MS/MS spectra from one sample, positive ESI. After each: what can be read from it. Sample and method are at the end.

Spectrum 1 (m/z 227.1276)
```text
55.019 [26]
67.055 [119] C5H7+
81.070 [52] C6H9+
83.050 [98] C5H7O+
93.070 [62] C7H9+
95.086 [56] C7H11+
97.065 [55] C6H9O+
99.044 [46] C5H7O2+
100.112 [83]
107.086 [46] C8H11+
109.101 [176] C8H13+
111.044 [753] C6H7O2+
111.080 [140] C7H11O+
119.086 [48] C9H11+
121.101 [125] C9H13+
131.085 [51] C10H11+
135.117 [218] C10H15+
145.101 [114] C11H13+
147.117 [54] C11H15+
149.096 [71] C10H13O+
153.127 [821] C10H17O+
163.111 [627] C11H15O+
173.096 [112] C12H13O+
181.122 [999] C11H17O2+
191.106 [567] C12H15O2+
209.117 [258] C12H17O3+
209.165 [56]
227.127 [673] C12H19O4+ (precursor)
```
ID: Ion formula C12H19O4+; adduct and structure open. RT = 503 s

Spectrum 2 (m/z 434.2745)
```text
71.050 [153] C4H7O+
81.070 [56] C6H9+
83.086 [29]
93.070 [50] C7H9+
95.086 [76] C7H11+
105.053 [32]
105.060 [29]
107.086 [128] C8H11+
109.101 [98] C8H13+
119.085 [36]
121.101 [66] C9H13+
125.096 [159] C8H13O+
127.112 [45] C8H15O+
131.085 [45] C10H11+
133.101 [333] C10H13+
143.107 [668] C8H15O2+
145.101 [50] C11H13+
147.117 [93] C11H15+
149.132 [246] C11H17+
159.116 [53] C12H15+
161.132 [48] C12H17+
167.143 [919] C11H19O+
169.122 [103] C10H17O2+
201.163 [118] C15H21+
219.174 [999] C15H23O+
237.185 [345] C15H25O2+
```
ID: Likely formula C21H36O8 ([M+NH4]+, ion C21H40NO8+). RT = 504 s

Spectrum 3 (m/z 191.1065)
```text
67.055 [22]
79.055 [14]
81.070 [26] C6H9+
91.054 [28] C7H7+
93.070 [35] C7H9+
97.065 [18]
105.070 [21]
107.086 [51] C8H11+
111.044 [15]
117.070 [21]
119.086 [44] C9H11+
121.101 [63] C9H13+
129.070 [40] C10H9+
131.085 [115] C10H11+
135.117 [73] C10H15+
145.065 [13]
145.101 [176] C11H13+
147.117 [80] C11H15+
149.096 [110] C10H13O+
155.085 [34] C12H11+
163.111 [605] C11H15O+
167.977 [22]
173.096 [273] C12H13O+
181.122 [47]
191.106 [999] C12H15O2+ (precursor)
```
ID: Ion formula C12H15O2+; adduct and structure open. RT = 504 s

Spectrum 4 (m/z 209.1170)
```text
55.018 [100] C3H3O+
67.055 [180] C5H7+
79.055 [54] C6H7+
81.070 [135] C6H9+
83.050 [251] C5H7O+
93.070 [154] C7H9+
97.065 [70] C6H9O+
99.081 [52] C6H11O+
107.086 [112] C8H11+
109.101 [96] C8H13+
111.044 [999] C6H7O2+
111.081 [318] C7H11O+
119.085 [73] C9H11+
121.101 [145] C9H13+
125.060 [85] C7H9O2+
131.085 [85] C10H11+
135.117 [255] C10H15+
145.101 [205] C11H13+
147.116 [61] C11H15+
149.059 [57] C9H9O2+
149.096 [168] C10H13O+
153.127 [410] C10H17O+
163.111 [621] C11H15O+
173.096 [155] C12H13O+
177.055 [75]
181.122 [500] C11H17O2+
191.106 [726] C12H15O2+
209.117 [935] C12H17O3+ (precursor)
```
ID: Ion formula C12H17O3+; adduct and structure open. RT = 506 s

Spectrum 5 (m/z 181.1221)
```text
55.018 [124] C3H3O+
67.055 [149] C5H7+
69.070 [51] C5H9+
70.942 [67]
79.055 [105] C6H7+
81.070 [99] C6H9+
83.050 [310] C5H7O+
93.070 [198] C7H9+
95.049 [70] C6H7O+
97.065 [103] C6H9O+
107.049 [53] C7H7O+
107.086 [121] C8H11+
111.081 [469] C7H11O+
111.968 [159]
116.972 [295]
119.086 [106] C9H11+
121.101 [270] C9H13+
129.979 [95]
135.117 [238] C10H15+
139.075 [88] C8H11O2+
139.963 [89]
139.988 [253]
145.101 [144] C11H13+
148.962 [58]
153.127 [172] C10H17O+
157.974 [150]
163.111 [366] C11H15O+
181.122 [999] C11H17O2+ (precursor)
```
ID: Ion formula C11H17O2+; adduct and structure open. RT = 506 s

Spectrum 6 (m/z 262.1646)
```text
69.028 [58]
107.931 [28]
109.101 [36]
163.111 [71] C11H15O+
181.122 [167] C11H17O2+
191.107 [304] C12H15O2+
209.116 [170] C12H17O3+
227.127 [999] C12H19O4+
245.138 [54] C12H21O5+
```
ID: Likely formula C12H20O5 ([M+NH4]+, ion C12H24NO5+). RT = 507 s

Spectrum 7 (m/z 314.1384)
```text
121.065 [201] C8H9O+
145.028 [67] C9H5O2+
177.054 [999] C10H9O3+
314.138 [786] C18H20NO4+ (precursor)
```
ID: Ion formula C18H20NO4+; adduct and structure open. Class: Phenols. RT = 511 s

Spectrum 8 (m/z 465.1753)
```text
67.900 [295]
69.034 [170] C4H5O+
85.029 [90] C4H5O2+
89.106 [70]
93.070 [334] C7H9+
109.029 [104] C6H5O2+
119.086 [779] C9H11+
121.101 [999] C9H13+
129.055 [137] C6H9O3+
149.096 [641] C10H13O+
167.033 [66] C8H7O4+
167.107 [459] C10H15O2+
168.081 [64]
189.054 [75] C11H9O3+
207.065 [169] C11H11O4+
229.086 [238] C14H13O3+
247.095 [85]
257.116 [198] C16H17O3+
275.128 [112] C16H19O4+
283.154 [85] C15H23O5+
285.111 [121] C17H17O4+
293.138 [202] C16H21O5+
303.122 [142] C17H19O5+
311.148 [286]
321.132 [90] C17H21O6+
436.236 [67]
447.163 [148]
465.172 [144] C23H29O10+ (precursor)
```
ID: Ion formula C23H29O10+; adduct and structure open. RT = 511 s

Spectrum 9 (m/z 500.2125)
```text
65.016 [30]
69.034 [89] C4H5O+
75.044 [44] C3H7O2+
83.001 [33]
93.070 [291] C7H9+
97.029 [40] C5H5O2+
99.044 [33]
107.086 [117] C8H11+
109.029 [54] C6H5O2+
109.141 [39]
119.086 [200] C9H11+
121.101 [999] C9H13+
127.039 [68] C6H7O3+
129.055 [35]
139.111 [82] C9H15O+
149.096 [557] C10H13O+
167.106 [363] C10H15O2+
229.084 [51]
293.139 [195] C16H21O5+
293.874 [34]
311.148 [669] C16H23O6+
329.972 [33]
429.158 [42]
```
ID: Likely formula C23H30O11 ([M+NH4]+, ion C23H34NO11+). Class: Saccharolipids. RT = 512 s

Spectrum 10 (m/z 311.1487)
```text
67.055 [111] C5H7+
69.034 [139] C4H5O+
79.055 [117] C6H7+
81.034 [216] C5H5O+
81.070 [140] C6H9+
83.086 [77] C6H11+
85.029 [81] C4H5O2+
91.054 [103] C7H7+
93.070 [539] C7H9+
95.086 [71] C7H11+
99.081 [114] C6H11O+
107.086 [254] C8H11+
109.028 [181] C6H5O2+
119.085 [228] C9H11+
121.101 [999] C9H13+
125.096 [269] C8H13O+
131.085 [93] C10H11+
133.101 [97] C10H13+
145.101 [95] C11H13+
149.096 [646] C10H13O+
163.112 [83] C11H15O+
167.106 [117] C10H15O2+
189.112 [161] C9H17O4+
257.188 [91]
275.200 [937]
293.137 [286] C16H21O5+
293.209 [213]
311.148 [343] C16H23O6+ (precursor)
```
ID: Ion formula C16H23O6+; adduct and structure open. Co-elutes with scan 8, which gives this ion as a fragment: possibly formed in the source. RT = 513 s

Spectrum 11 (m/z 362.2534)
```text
67.055 [38]
81.070 [108] C6H9+
97.065 [66] C6H9O+
109.065 [69] C7H9O+
121.101 [65] C9H13+
125.096 [45] C8H13O+
135.117 [44] C10H15+
137.096 [118] C9H13O+
147.116 [41] C11H15+
155.107 [59] C9H15O2+
165.128 [62] C11H17O+
173.118 [212] C9H17O3+
183.138 [41] C11H19O2+
189.112 [88] C9H17O4+
193.123 [50] C12H17O2+
195.138 [51] C12H19O2+
211.132 [218]
213.148 [102] C12H21O3+
223.132 [41]
229.143 [75] C12H21O4+
250.175 [41]
251.163 [85]
273.184 [125] C18H25O2+
291.195 [498] C18H27O3+
309.205 [999] C18H29O4+
321.113 [44]
327.216 [125] C18H31O5+
344.123 [41]
```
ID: Likely formula C18H32O6 ([M+NH4]+, ion C18H36NO6+). RT = 515 s

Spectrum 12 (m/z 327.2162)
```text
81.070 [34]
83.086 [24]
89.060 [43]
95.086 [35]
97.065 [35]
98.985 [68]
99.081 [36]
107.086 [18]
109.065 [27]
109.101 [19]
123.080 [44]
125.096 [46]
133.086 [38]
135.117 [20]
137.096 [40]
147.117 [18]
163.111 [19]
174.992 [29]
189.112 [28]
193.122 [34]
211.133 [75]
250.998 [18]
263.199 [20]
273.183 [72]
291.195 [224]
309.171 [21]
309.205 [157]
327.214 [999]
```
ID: Unknown. RT = 515 s

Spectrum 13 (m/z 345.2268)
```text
71.050 [261] C4H7O+
81.070 [109] C6H9+
85.065 [78] C5H9O+
95.049 [109] C6H7O+
95.086 [60] C7H11+
109.065 [65] C7H9O+
121.101 [85] C9H13+
123.080 [615] C8H11O+
125.096 [91] C8H13O+
127.075 [83] C7H11O2+
131.085 [66] C10H11+
139.111 [66] C9H15O+
145.101 [61] C11H13+
147.043 [118] C9H7O2+
163.111 [65] C11H15O+
177.054 [80] C10H9O3+
178.058 [131]
185.117 [82] C10H17O3+
189.112 [76] C9H17O4+
193.122 [96]
211.132 [323] C12H19O3+
223.132 [334]
241.143 [122] C13H21O4+
273.184 [199] C18H25O2+
291.195 [999] C18H27O3+
309.205 [728] C18H29O4+
327.216 [235] C18H31O5+
345.226 [584] C18H33O6+ (precursor)
```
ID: Likely formula C18H32O6 ([M+H]+, ion C18H33O6+). RT = 521 s.
Chance of each structure for C18H32O6 [M+H]+: delta14-9-PhytoF, CCC(O)C=CC(O)C1CC(O)C(CCCCCCCC(=O)O)O1 (5%); delta14-10-PhytoF, CCC(O)C=CC1OC(C(O)CCCCCCCC(=O)O)CC1O (5%); other (90%)

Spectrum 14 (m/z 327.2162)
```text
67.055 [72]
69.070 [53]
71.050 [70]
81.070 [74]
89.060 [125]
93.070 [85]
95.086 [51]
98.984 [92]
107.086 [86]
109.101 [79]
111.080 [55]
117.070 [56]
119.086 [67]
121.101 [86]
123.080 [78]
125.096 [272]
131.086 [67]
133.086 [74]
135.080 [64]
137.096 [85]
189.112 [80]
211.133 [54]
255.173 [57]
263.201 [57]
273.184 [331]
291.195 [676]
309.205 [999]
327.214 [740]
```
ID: Unassigned. RT = 537 s

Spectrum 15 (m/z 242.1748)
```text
70.066 [69] C4H8N+
72.081 [178] C4H10N+
196.170 [45] C12H22NO+
224.164 [999] C13H22NO2+
242.175 [288] C13H24NO3+ (precursor)
```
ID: Likely formula C13H23NO3 ([M+H]+, ion C13H24NO3+). RT = 543 s.
Chance of each structure for C13H23NO3 [M+H]+: O=C(O)CCCCCCCC(=O)N1CCCC1 (in silico) (20%); other (80%)

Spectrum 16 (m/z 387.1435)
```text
137.059 [44] C8H9O2+
167.070 [259] C9H11O3+
175.075 [45] C11H11O2+
177.054 [64] C10H9O3+
191.070 [110] C11H11O3+
195.065 [154] C10H11O4+
215.070 [85] C13H11O3+
249.091 [42] C17H13O2+
259.074 [45]
275.069 [49] C18H11O3+
276.077 [52]
277.085 [106] C18H13O3+
279.101 [92] C18H15O3+
287.069 [67]
291.101 [162] C19H15O3+
293.083 [49]
304.072 [66]
305.080 [312] C19H13O4+
306.090 [47]
307.095 [156]
309.111 [61]
319.096 [438] C20H15O4+
337.106 [851] C20H17O5+
339.123 [258] C20H19O5+
351.122 [775] C21H19O5+
357.135 [226]
369.133 [999] C21H21O6+
387.141 [317] C21H23O7+ (precursor)
```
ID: Likely formula C21H22O7 ([M+H]+, ion C21H23O7+). RT = 550 s.
Chance of each structure for C21H22O7 [M+H]+: COc1cc(C2Oc3c(OC)cc(C=CC=O)cc3C2CO)cc(OC)c1O (35%); other (65%)

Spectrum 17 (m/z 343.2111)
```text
57.034 [214] C3H5O+
67.055 [118] C5H7+
69.034 [207] C4H5O+
81.034 [330] C5H5O+
85.029 [129] C4H5O2+
93.070 [124] C7H9+
95.049 [114] C6H7O+
97.101 [107] C7H13+
109.065 [192] C7H9O+
111.080 [180] C7H11O+
115.075 [150] C6H11O2+
121.064 [114] C8H9O+
125.096 [271] C8H13O+
127.075 [107] C7H11O2+
135.080 [112] C9H11O+
137.096 [162] C9H13O+
139.076 [289] C8H11O2+
157.086 [127] C8H13O3+
167.107 [119] C10H15O2+
189.112 [366] C9H17O4+
233.153 [204] C15H21O2+
235.132 [310]
253.143 [144] C14H21O4+
271.169 [296] C18H23O2+
289.179 [859] C18H25O3+
307.190 [999] C18H27O4+
325.200 [854] C18H29O5+
343.212 [114] C18H31O6+ (precursor)
```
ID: Ion formula C18H31O6+; adduct and structure open. RT = 554 s

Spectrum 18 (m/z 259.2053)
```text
67.054 [38] C5H7+
81.070 [48] C6H9+
91.054 [24] C7H7+
93.070 [34] C7H9+
105.070 [32] C8H9+
107.086 [32] C8H11+
109.101 [28] C8H13+
119.085 [74] C9H11+
121.102 [25] C9H13+
131.086 [67] C10H11+
133.101 [119] C10H13+
145.101 [37] C11H13+
147.117 [42] C11H15+
157.101 [24] C12H13+
159.117 [70] C12H15+
161.132 [42] C12H17+
171.117 [58] C13H15+
185.132 [58] C14H17+
199.119 [40]
202.102 [24]
213.073 [53]
241.194 [144] C18H25+
259.205 [999] C18H27O+ (precursor)
```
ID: Ion formula C18H27O+; adduct and structure open. RT = 589 s

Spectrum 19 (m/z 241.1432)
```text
67.055 [25] C5H7+
68.881 [23]
81.070 [84] C6H9+
83.049 [17] C5H7O+
93.070 [34] C7H9+
95.049 [20] C6H7O+
95.086 [61] C7H11+
107.049 [77] C7H7O+
107.085 [24] C8H11+
109.101 [93] C8H13+
111.081 [23] C7H11O+
119.086 [17] C9H11+
121.065 [26] C8H9O+
121.101 [18] C9H13+
123.044 [18] C7H7O2+
123.081 [55] C8H11O+
133.101 [19] C10H13+
135.116 [69] C10H15+
145.065 [34] C10H9O+
149.132 [265] C11H17+
159.116 [99] C12H15+
169.101 [32] C13H13+
177.127 [174] C12H17O+
187.111 [151] C13H15O+
195.138 [142] C12H19O2+
205.122 [68] C13H17O2+
223.133 [114] C13H19O3+
241.143 [999] C13H21O4+ (precursor)
```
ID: Likely formula C13H20O4 ([M+H]+, ion C13H21O4+). RT = 595 s

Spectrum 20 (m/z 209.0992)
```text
67.055 [9]
81.070 [11] C6H9+
83.049 [8]
95.086 [17] C7H11+
107.085 [6]
109.101 [7]
117.959 [19]
121.065 [7]
131.085 [5]
135.970 [16]
149.042 [16] C9H9S+
149.060 [13]
151.057 [15] C9H11S+
153.091 [5]
158.109 [54] C12H14+•
159.117 [7]
162.050 [8]
163.057 [129] C10H11S+
167.986 [5]
173.132 [8]
176.065 [89] C11H12S+•
177.054 [13]
181.086 [5]
185.997 [8]
191.089 [243] C12H15S+
191.142 [5]
209.099 [999] C12H17OS+ (precursor)
```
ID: Ion formula C12H17OS+; adduct and structure open. RT = 600 s

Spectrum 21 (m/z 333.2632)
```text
55.055 [26]
67.055 [89] C5H7+
69.070 [42] C5H9+
81.070 [186] C6H9+
83.086 [48] C6H11+
93.070 [29]
95.086 [224] C7H11+
97.101 [43] C7H13+
107.086 [26]
109.101 [164] C8H13+
121.101 [45] C9H13+
123.117 [108] C9H15+
133.101 [33]
135.116 [60] C10H15+
137.132 [53] C10H17+
147.117 [46] C11H15+
149.133 [24]
161.132 [62] C12H17+
173.118 [22]
173.132 [41] C13H17+
243.210 [76] C18H27+
261.221 [208] C18H29O+
268.870 [28]
279.231 [999] C18H31O2+
286.880 [54]
297.242 [568] C18H33O3+
315.251 [26]
333.263 [33] C18H37O5+ (precursor)
```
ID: Likely formula C18H36O5 ([M+H]+, ion C18H37O5+). Class: Fatty Acyls. RT = 608 s

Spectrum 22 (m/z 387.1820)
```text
333.150 [13]
349.147 [12]
351.161 [161] C20H20FN4O+
367.155 [71]
369.172 [407] C20H22FN4O2+
387.182 [999] C20H24FN4O3+ (precursor)
```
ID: Formula only (level 4): C20H23FN4O3, [M+H]+. RT = 612 s

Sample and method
Organism: Solanum cladotrichum
Instrument: Q Exactive Plus
Preparation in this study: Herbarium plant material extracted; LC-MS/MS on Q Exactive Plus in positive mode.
Sample: material: herbarium plant specimen; method: positive mode, Q Exactive Plus
Title: RFA Herbarium Solanum samples 2018
Tags: Solanum, Herbarium
